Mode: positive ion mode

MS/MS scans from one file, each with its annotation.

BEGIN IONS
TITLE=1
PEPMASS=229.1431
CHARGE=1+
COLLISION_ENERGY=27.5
67.0550 100 C5H7+
109.1014 82 C8H13+
173.1172 24 C9H17O3+ (loss of C3H4O)
229.1427 23 C12H21O4+ (precursor)
57.0343 18 C3H5O+
81.0705 13 C6H9+
55.0551 9 C4H7+
83.0861 7 C6H11+
119.0856 7 C9H11+
91.0547 7 C7H7+
183.1168 7
59.0499 5 C3H7O+
95.0860 5 C7H11+
155.1063 4 C9H15O2+ (loss of C3H6O2)
END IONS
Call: Ion C12H21O4+, likely [M+H]+ of C12H20O4; structure open. Estimated probability 0.94.

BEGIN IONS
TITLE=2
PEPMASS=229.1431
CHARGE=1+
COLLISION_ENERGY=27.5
67.0550 100 C5H7+
109.1014 75 C8H13+
173.1172 21 C9H17O3+ (loss of C3H4O)
57.0343 18 C3H5O+
229.1442 17 C12H21O4+ (precursor)
81.0705 14 C6H9+
55.0551 9 C4H7+
183.1169 8
91.0547 7 C7H7+
83.0862 6 C6H11+
95.0859 6 C7H11+
119.0858 6 C9H11+
59.0500 5 C3H7O+
END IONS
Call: Ion C12H21O4+, likely [M+H]+ of C12H20O4; structure open. Estimated probability 0.94.

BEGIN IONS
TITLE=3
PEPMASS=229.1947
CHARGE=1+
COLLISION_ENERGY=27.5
229.1948 100 C17H25+ (precursor)
159.1167 30 C12H15+ (loss of C5H10)
109.1014 26 C8H13+
173.1321 25 C13H17+ (loss of C4H8)
67.0550 25 C5H7+
145.1010 24 C11H13+ (loss of C6H12)
131.0855 20 C10H11+ (loss of C7H14)
105.0702 16 C8H9+
133.1011 16 C10H13+ (loss of C7H12)
119.0857 15 C9H11+
183.1167 15
187.1478 13 C14H19+ (loss of C3H6)
95.0859 13 C7H11+
121.1012 11 C9H13+
107.0858 11 C8H11+
81.0705 11 C6H9+
91.0547 10 C7H7+
93.0702 10 C7H9+
END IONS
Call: The ion is C17H25+. Estimated probability 1.00.

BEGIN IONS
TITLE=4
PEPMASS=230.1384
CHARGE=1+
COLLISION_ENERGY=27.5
230.1383 100 C11H20NO4+ (precursor)
58.0659 66 C3H8N+
END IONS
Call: The ion is C11H20NO4+. Estimated probability 0.97.

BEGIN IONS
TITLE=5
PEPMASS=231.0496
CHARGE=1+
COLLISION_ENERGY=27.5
69.0342 100 C4H5O+
81.0341 47 C5H5O+
85.0290 44 C4H5O2+
97.0288 27 C5H5O2+
127.0390 23 C6H7O3+
109.0287 21 C6H5O2+
99.0444 21 C5H7O2+
87.0082 20 C3H3O3+
53.0394 12 C4H5+
71.0498 8 C4H7O+
72.0816 8
171.0443 5
157.0653 5
161.0597 5
185.0588 5
105.0186 5 C3H5O4+
91.0547 4 C7H7+
END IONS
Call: The ion is C9H11O7+. Estimated probability 0.99.
Possible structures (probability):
  O=C(O)CC(=O)OCC1OC(O)C(O)C(O)C1O as [M+H-2H2O]+, p=44%
  O=C1CC(=O)OC2C(O)C(O)OC(CO1)C2O as [M+H-H2O]+, p=5%
  not listed, p=51%
